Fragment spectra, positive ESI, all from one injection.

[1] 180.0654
180.0652:229[C9H10NO3+ (precursor)] 174.9849:302 162.0911:106 152.0706:558[C8H10NO2+ loss of CO] 134.0966:57 134.0600:427[C8H8NO+ loss of CH2O2] 121.0648:135[C8H9O+ loss of CHNO2] 120.0526:51 118.0347:62 108.0443:999[C6H6NO+ loss of C3H4O2] 106.0651:309[C7H8N+ loss of C2H2O3] 100.0244:148 80.0497:143[C5H6N+] 79.0544:84[C6H7+]
Best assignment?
Composition C9H10NO3+; not identified further. Confidence 1.00. RT = 0.7 min

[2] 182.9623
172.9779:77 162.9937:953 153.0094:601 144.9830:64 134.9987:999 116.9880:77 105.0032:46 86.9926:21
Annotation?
No annotation. RT = 0.8 min

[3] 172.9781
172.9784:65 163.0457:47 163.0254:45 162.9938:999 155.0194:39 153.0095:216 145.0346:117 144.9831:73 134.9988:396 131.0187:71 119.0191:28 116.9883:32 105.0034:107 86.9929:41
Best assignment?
Unknown. RT = 0.9 min

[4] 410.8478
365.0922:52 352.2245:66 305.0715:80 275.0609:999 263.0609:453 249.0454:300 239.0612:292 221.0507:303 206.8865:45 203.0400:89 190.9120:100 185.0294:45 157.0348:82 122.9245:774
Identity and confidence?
Unknown. RT = 1.1 min

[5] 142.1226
142.1227:999[C8H16NO+ (precursor)] 124.1121:162[C8H14N+ loss of H2O] 119.0190:18 113.9637:7 101.0083:9 98.0965:7[C6H12N+ loss of C2H4O] 96.0808:129[C6H10N+ loss of C2H6O] 93.0698:15[C7H9+ loss of CH7NO] 70.0655:6
Which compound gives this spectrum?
Ion C8H16NO+, likely [M+H]+ of C8H15NO; structure open. Confidence 0.95. RT = 1.1 min.
Ranked candidates for C8H15NO [M+H]+: Tropine, CN1C2CCC1CC(O)C2 0.37; 8-methyl-8-azabicyclo[3.2.1]octan-2-ol, CN1C2CCC(O)C1CC2 0.03; 1-(1-methylpiperidin-2-yl)ethanone, CC(=O)C1CCCCN1C 0.03; not listed 0.57

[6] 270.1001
270.1003:233[C9H20NO6S+ (precursor)] 134.0270:999[C4H8NO2S+] 104.1070:39 102.0549:55[C4H8NO2+] 99.0441:33 90.0372:23 88.0216:630[C3H6NS+]
Which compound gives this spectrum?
Ion C9H20NO6S+, likely [M+H]+ of C9H19NO6S; structure open. Class: Carboxylic acids and derivatives. Confidence 0.99. RT = 1.1 min.
Ranked candidates for C9H19NO6S [M+H]+: NC(CCSCC(O)C(O)C(O)CO)C(=O)O (in silico) 0.18; not listed 0.82

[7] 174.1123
174.1125:999[C8H16NO3+ (precursor)] 156.1019:36[C8H14NO2+ loss of H2O] 138.0911:16[C8H12NO+ loss of 2 H2O] 128.1069:195[C7H14NO+ loss of CH2O2] 128.0705:29[C6H10NO2+ loss of C2H6O] 116.0707:15[C5H10NO2+ loss of C3H6O] 114.0913:56[C6H12NO+ loss of C2H4O2] 97.0648:23[C6H9O+ loss of C2H7NO2] 93.0699:14[C7H9+ loss of CH7NO3] 85.0285:15[C4H5O2+ loss of C4H11NO] 84.0809:174[C5H10N+ loss of C3H6O3] 79.0544:42[C6H7+ loss of C2H9NO3] 73.0286:21[C3H5O2+] 70.0654:173[C4H8N+]
Identity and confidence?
Ion C8H16NO3+, likely [M+H]+ of C8H15NO3; structure open. Confidence 0.78. RT = 1.1 min

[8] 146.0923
146.0923:999[C5H12N3O2+ (precursor)] 129.0658:39[C5H9N2O2+ loss of NH3] 128.0817:143[C5H10N3O+ loss of H2O] 111.0553:95[C5H7N2O+ loss of H2O + NH3] 104.0706:206[C4H10NO2+ loss of CH2N2] 100.0757:185 100.0474:35 87.0441:873[C4H7O2+ (piece *CCCC(=O)O)] 86.0601:548[C4H8NO+ loss of CH4N2O] 86.0318:32 85.0285:25 84.0446:47 82.0652:54 70.0371:25
Best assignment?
Level 2: 4-guanidinobutanoic acid | C5H11N3O2 | [M+H]+ | N=C(N)NCCCC(=O)O Regioisomers cannot be ruled out by MS2. Class: Organic acids and derivatives > Carboxylic acids and derivatives. RT = 1.2 min

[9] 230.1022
230.1022:429[C10H16NO5+ (precursor)] 184.0970:69[C9H14NO3+ loss of CH2O2] 172.0968:63[C8H14NO3+ loss of C2H2O2] 166.0863:90[C9H12NO2+ loss of CH2O2 + H2O] 143.0896:26 142.0862:68[C7H12NO2+ loss of C3H4O3] 84.0809:999[C5H10N+] 70.0654:65[C4H8N+]
Annotation?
Composition C10H16NO5+; not identified further. Confidence 0.98. RT = 1.3 min

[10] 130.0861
130.0862:255[C6H12NO2+ (precursor)] 125.9610:98 120.0235:32 112.0755:21 107.9503:49 107.0008:49 102.0218:40 97.0076:130 84.0808:571[C5H10N+ loss of CH2O2] 84.0445:999[C4H6NO+ loss of C2H6O] 71.9295:51
Identity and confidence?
Composition C6H12NO2+; not identified further. Confidence 1.00. RT = 1.5 min

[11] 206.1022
206.1018:699[C8H16NO5+ (precursor)] 188.0915:185[C8H14NO4+ loss of H2O] 183.0074:154 170.0814:850[C8H12NO3+ loss of 2 H2O] 160.0969:891[C7H14NO3+ loss of CH2O2] 142.0863:906[C7H12NO2+ loss of CH2O2 + H2O] 128.0230:127 124.0757:608[C7H10NO+ loss of CH6O4] 119.0183:95 116.9860:108 96.0808:748[C6H10N+] 85.0285:184[C4H5O2+] 84.0445:999[C4H6NO+] 81.0336:142[C5H5O+]
Best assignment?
Ion C8H16NO5+, likely [M+H]+ of C8H15NO5; structure open. Class: Carboxylic acids and derivatives. Confidence 0.97. RT = 1.5 min

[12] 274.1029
274.1030:490[C10H16N3O6+ (precursor)] 199.0713:999[C8H11N2O4+ loss of C2H5NO2] 181.0608:90[C8H9N2O3+ loss of C2H7NO3] 171.0764:303[C7H11N2O3+] 169.0607:701[C7H9N2O3+] 153.0658:96[C7H9N2O2+] 145.0610:76[C5H9N2O3+] 141.0656:32 135.0551:38 125.0709:371[C6H9N2O+] 123.0553:32 108.0444:37 107.0600:32 70.0655:33
What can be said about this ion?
Ion C10H16N3O6+, likely [M+H]+ of C10H15N3O6; structure open. Class: Carboxylic acids and derivatives. Confidence 0.86. RT = 1.6 min

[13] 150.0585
150.0557:201 133.0318:715[C5H9O2S+ loss of NH3] 122.0600:55 122.0191:111 105.9630:55 104.0528:999[C4H10NS+ loss of CH2O2] 102.0550:326[C4H8NO2+ loss of CH4S] 99.0031:42 94.0650:40 90.9477:25 87.0264:165[C4H7S+ loss of CH5NO2] 85.0285:42[C4H5O2+ loss of CH7NS] 74.0603:95[C3H8NO+ loss of C2H4OS] 74.0239:69[C2H4NO2+ loss of C3H8S]
Which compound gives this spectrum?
Level 3: C5H11NO2S | [M+H]+ | Methionine or isomer | CSCCC(N)C(=O)O. (Carboxylic acids and derivatives). RT = 1.7 min

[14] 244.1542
244.1542:376[C12H22NO4+ (precursor)] 186.1125:999[C9H16NO3+ loss of C3H6O] 168.1018:25 140.1069:27 126.0914:59[C7H12NO+] 84.0809:239[C5H10N+] 82.0652:35
Which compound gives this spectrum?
Composition C12H22NO4+; not identified further. Confidence 1.00. RT = 1.7 min

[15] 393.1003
393.1003:999[C13H22NaO12+ (precursor)] 231.0476:549[C7H12NaO7+] 213.0370:225[C7H10NaO6+] 203.0525:235[C6H12NaO6+] 185.0421:21
What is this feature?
Ion C13H22NaO12+, likely [M+Na]+ of C13H22O12; structure open. Confidence 0.97. RT = 1.7 min

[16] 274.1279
274.1284:451[C12H20NO6+ (precursor)] 256.1173:31 256.0809:57 230.1387:29 210.0758:47[C10H12NO4+ loss of C2H8O2] 199.0714:42 186.1125:438[C9H16NO3+ loss of C3H4O3] 182.0816:38 172.0969:191[C8H14NO3+] 169.0610:31 126.0915:65[C7H12NO+] 116.0708:83[C5H10NO2+] 84.0809:186[C5H10N+] 70.0654:999[C4H8N+]
Annotation?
Formula C12H19NO6 ([M+H]+), rings plus double bonds: 4. No structure assigned. RT = 1.7 min

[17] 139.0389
139.0390:201[C7H7O3+ (precursor)] 122.0681:271 121.0647:87 121.0396:99 121.0285:290[C7H5O2+ loss of H2O] 116.9728:29 111.0440:229[C6H7O2+ loss of CO] 105.0447:28 95.0491:999[C6H7O+ loss of CO2] 94.0732:25 93.0699:24 93.0335:234[C6H5O+ loss of CH2O2] 83.0493:360[C5H7O+ loss of C2O2]
Identity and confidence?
Composition C7H7O3+; not identified further. Possibly formed in the source. Confidence 1.00. RT = 1.8 min

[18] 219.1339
219.1340:311[C9H19N2O4+ (precursor)] 202.1073:104[C9H16NO4+ loss of NH3] 201.1222:26 173.1286:999[C8H17N2O2+ loss of CH2O2] 156.1019:87[C8H14NO2+ loss of CH5NO2] 144.1020:157[C7H14NO2+ loss of C2H5NO2] 132.1019:103[C6H14NO2+ loss of C3H5NO2] 127.1229:130[C7H15N2+ loss of C2H4O4] 112.1121:201[C7H14N+] 110.0965:202[C7H12N+] 100.0393:47[C4H6NO2+] 98.0966:23 88.0393:485[C3H6NO2+] 86.0965:354[C5H12N+]
Identity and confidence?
Ion C9H19N2O4+, likely [M+H]+ of C9H18N2O4; structure open. Class: Carboxylic acids and derivatives. Confidence 1.00. RT = 1.8 min.
Ranked candidates for C9H18N2O4 [M+H]+: CC(C)CC(NCC(N)C(=O)O)C(=O)O (in silico) 0.17; 2,4-diamino-3-(2-methylpropyl)pentanedioic acid, CC(C)CC(C(N)C(=O)O)C(N)C(=O)O 0.05; not listed 0.78

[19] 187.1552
187.1553:496[C8H19N4O+ (precursor)] 170.1288:137[C8H16N3O+ loss of NH3] 163.9402:21 156.1132:169[C7H14N3O+ loss of CH5N] 131.1178:268[C6H15N2O+ loss of C2H4N2] 129.1021:145[C6H13N2O+ loss of C2H6N2] 129.0744:32 128.0704:26 115.0866:58[C5H11N2O+ loss of C3H8N2] 114.0913:999[C6H12NO+ loss of C2H7N3] 113.1072:271[C6H13N2+ loss of C2H6N2O] 90.9476:34 72.0810:142[C4H10N+] 72.0447:40
What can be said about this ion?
Ion C8H19N4O+, likely [M+H]+ of C8H18N4O; structure open. Class: Carboxylic acids and derivatives. Confidence 0.96. RT = 1.9 min.
Ranked candidates for C8H18N4O [M+H]+: CN=C(N)NCCCCNC(C)=O (in silico) 0.13; not listed 0.87

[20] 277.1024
277.1028:101[C10H17N2O7+ (precursor)] 260.0762:80[C10H14NO7+ loss of NH3] 231.0357:24 214.0710:82[C9H12NO5+ loss of CH5NO2] 196.0598:40[C9H10NO4+ loss of CH7NO3] 168.0656:101[C8H10NO3+] 148.0604:710[C5H10NO4+ (piece *NC(CCC(=O)O)C(=O)O)] 147.0137:49 130.0499:593[C5H8NO3+ (piece *C(=O)CCC(N)C(=O)O)] 102.0550:300[C4H8NO2+ (piece *CCC(N)C(=O)O)] 85.0284:30[C4H5O2+] 84.0445:999[C4H6NO+]
Which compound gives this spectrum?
C10H16N2O7, seen as [M+H]+. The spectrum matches .gamma.-Glutamyl-L-glutamic Acid, NC(CCC(=O)NC(CCC(=O)O)C(=O)O)C(=O)O (MSI level 2). Class: Carboxylic acids and derivatives. RT = 1.9 min

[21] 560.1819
204.0867:570[C8H14NO5+] 186.0761:256[C8H12NO4+] 168.0656:255[C8H10NO3+] 144.0655:221[C6H10NO3+] 138.0549:999[C7H8NO2+] 126.0549:566[C6H8NO2+] 109.0285:30 98.0600:58[C5H8NO+] 96.0443:76[C5H6NO+] 84.0445:246[C4H6NO+]
What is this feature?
Composition C20H34NO17+; not identified further. Class: Organooxygen compounds. Confidence 0.99. RT = 1.9 min

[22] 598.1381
261.0367:533[C6H14O9P+] 163.0600:66[C6H11O5+] 162.0761:999[C6H12NO4+] 144.0656:93[C6H10NO3+] 127.0390:69[C6H7O3+] 126.0550:27 109.0284:160[C6H5O2+] 99.0438:27 98.9842:185[H4O4P+] 97.0285:41[C5H5O2+] 85.0285:46[C4H5O2+] 84.0444:83[C4H6NO+] 81.0336:108[C5H5O+] 72.0446:92[C3H6NO+]
What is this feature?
Composition C18H33NO19P+; not identified further. Class: Organooxygen compounds. Confidence 0.94. RT = 1.9 min

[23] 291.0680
291.0685:999[C9H16NaO9+ (precursor)] 199.0215:30[C6H8NaO6+ loss of C3H8O3] 185.0424:19[C6H10NaO5+] 163.0003:20 159.0285:8[C6H7O5+] 157.0471:10[C5H10NaO4+] 129.0161:43[C3H6NaO4+] 115.0365:135[C3H8NaO3+] 84.0811:9
Which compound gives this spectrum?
Ion C9H16NaO9+, likely [M+Na]+ of C9H16O9; structure open. Confidence 0.96. RT = 2.0 min.
Ranked candidates for C9H16O9 [M+Na]+: O=C(O)C1OC(OCC(O)CO)C(O)C(O)C1O (in silico) 0.09; O=C(O)C1OC(OC(CO)CO)C(O)C(O)C1O (in silico) 0.08; not listed 0.83

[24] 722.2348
366.1398:83[C14H24NO10+] 204.0867:358[C8H14NO5+] 186.0762:141[C8H12NO4+] 168.0655:294[C8H10NO3+] 144.0653:81[C6H10NO3+] 138.0549:999[C7H8NO2+] 126.0550:190[C6H8NO2+] 98.0601:37 96.0443:99[C5H6NO+] 84.0445:68[C4H6NO+]
What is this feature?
Composition C26H44NO22+; not identified further. Class: Organooxygen compounds. Confidence 0.99. RT = 2.0 min

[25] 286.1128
268.1176:132 251.0762:91[C9H15O8+ loss of H2O + NH3] 185.0921:197 159.0286:95[C6H7O5+] 141.0182:846[C6H5O4+] 140.1069:194 124.0393:167 103.0391:45[C4H7O3+] 95.0127:145[C5H3O2+] 93.0546:999[C3H9O3+] 85.0285:105[C4H5O2+] 82.0653:125 75.0443:391[C3H7O2+] 70.0655:65
Identity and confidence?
Ion C9H20NO9+, likely [M+NH4]+ of C9H16O9; structure open. Confidence 0.98. RT = 2.0 min

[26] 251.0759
251.0755:25[C9H15O8+ (precursor)] 159.0284:25 141.0182:24 103.0389:112[C4H7O3+] 101.0234:32 93.0546:999[C3H9O3+] 85.0285:143[C4H5O2+] 75.0443:497[C3H7O2+] 73.0287:82[C3H5O2+]
Which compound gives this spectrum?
Ion formula probably C9H15O8+. Confidence 0.76. RT = 2.1 min.
Ranked candidates for C9H14O8 [M+H]+: O=C1OC(C(O)CO)C(OCC(O)CO)=C1O 0.19; O=C1OC(C(O)CO)C(O)=C1OCC(O)CO 0.12; O=C1OC(C(CO)OCC(O)CO)C(O)=C1O 0.05; not listed 0.64

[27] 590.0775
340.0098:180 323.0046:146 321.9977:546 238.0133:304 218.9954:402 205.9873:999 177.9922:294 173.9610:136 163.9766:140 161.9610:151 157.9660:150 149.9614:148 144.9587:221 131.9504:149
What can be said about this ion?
No confident match or formula. RT = 2.1 min

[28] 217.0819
217.0821:93[C8H13N2O5+ (precursor)] 189.0870:625[C7H13N2O4+ loss of CO] 171.0763:83[C7H11N2O3+ loss of CH2O2] 145.0971:27 143.0814:276[C6H11N2O2+ loss of C2H2O3] 130.0736:21 114.0549:30 102.0549:999[C4H8NO2+] 99.0915:27 74.0603:26 72.0810:63[C4H10N+] 70.0654:41[C4H8N+]
Best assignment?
Ion C8H13N2O5+, likely [M+H]+ of C8H12N2O5; structure open. Class: Carboxylic acids and derivatives. Confidence 0.86. RT = 2.2 min.
Ranked candidates: 2-[4-(carboxymethyl)-3-oxopiperazin-1-yl]acetic acid, O=C(O)CN1CCN(CC(=O)O)C(=O)C1 as [M+H]+ 0.22; Ethylenediaminetriacetic acid, O=C(O)CNCCN(CC(=O)O)CC(=O)O as [M+H-H2O]+ 0.11; not listed 0.67

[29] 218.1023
218.1023:827[C9H16NO5+ (precursor)] 212.9510:59 200.1282:174 200.0916:82[C9H14NO4+ loss of H2O] 194.9421:133 184.9562:78 182.0811:35 172.0968:999[C8H14NO3+ loss of CH2O2] 154.0863:461[C8H12NO2+ loss of CH2O2 + H2O] 128.0706:122[C6H10NO2+ loss of C3H6O3] 126.0913:331[C7H12NO+ loss of C2H4O4] 84.0807:53[C5H10N+] 82.0652:123[C5H8N+] 72.0811:37
Identity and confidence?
Ion C9H16NO5+, likely [M+H]+ of C9H15NO5; structure open. Class: Carboxylic acids and derivatives. Confidence 0.96. RT = 2.3 min.
Ranked candidates for C9H15NO5 [M+H]+: 6-amino-3,3-dimethyl-2-oxoheptanedioic acid, CC(C)(CCC(N)C(=O)O)C(=O)C(=O)O 0.12; NC(CCCCCC(=O)C(=O)O)C(=O)O (in silico) 0.08; 2-amino-8-hydroxy-6,7-dioxononanoic acid, CC(O)C(=O)C(=O)CCCC(N)C(=O)O 0.05; not listed 0.75

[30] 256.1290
256.1290:298[C11H18N3O4+ (precursor)] 155.0815:999[C7H11N2O2+] 127.0865:74[C6H11N2O+] 127.0501:114[C5H7N2O2+] 114.0549:336[C5H8NO2+] 109.0759:33 99.0916:27 97.0760:74[C5H9N2+] 86.0601:68[C4H8NO+] 83.0604:104[C4H7N2+]
What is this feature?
Composition C11H18N3O4+; not identified further. Class: Carboxylic acids and derivatives. Confidence 0.96. RT = 2.4 min

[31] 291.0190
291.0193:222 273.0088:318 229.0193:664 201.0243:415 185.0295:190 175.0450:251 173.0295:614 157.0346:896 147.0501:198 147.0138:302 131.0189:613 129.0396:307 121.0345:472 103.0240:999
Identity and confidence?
Unknown. RT = 2.4 min

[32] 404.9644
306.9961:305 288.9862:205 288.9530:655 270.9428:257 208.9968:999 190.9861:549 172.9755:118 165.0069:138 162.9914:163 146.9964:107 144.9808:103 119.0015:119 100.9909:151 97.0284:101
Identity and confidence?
Unassigned. RT = 2.4 min

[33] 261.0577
261.0578:478[C8H14NaO8+ (precursor)] 243.0474:999[C8H12NaO7+ loss of H2O] 208.9968:30 181.0469:38 162.9687:47 157.0472:691[C5H10NaO4+] 155.0319:49[C5H8NaO4+] 144.9580:53 134.9736:28
Identity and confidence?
Ion C8H14NaO8+, likely [M+Na]+ of C8H14O8; structure open. Confidence 0.99. RT = 2.5 min.
Ranked candidates for C8H14O8 [M+Na]+: 3-Deoxy-manno-oct-2-ulosonic acid, O=C(O)C1(O)CC(O)C(O)C(C(O)CO)O1 0.29; O=C(O)C1(O)CC(O)C(C(O)C(O)CO)O1 0.04; CC(O)C(O)C(O)C(O)C(O)C(=O)C(=O)O (in silico) 0.03; not listed 0.64

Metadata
Source: Solanum lycopersicum
MS platform: Q Exactive
Study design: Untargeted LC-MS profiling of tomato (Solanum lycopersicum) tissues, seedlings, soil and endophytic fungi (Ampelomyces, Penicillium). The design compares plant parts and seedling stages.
Material: Seedling
Method: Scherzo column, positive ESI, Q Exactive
Time: 3 days post planting
Extract: methanol-water (1:1)
Title: Tomato Endophyte Positive Mode
MassIVE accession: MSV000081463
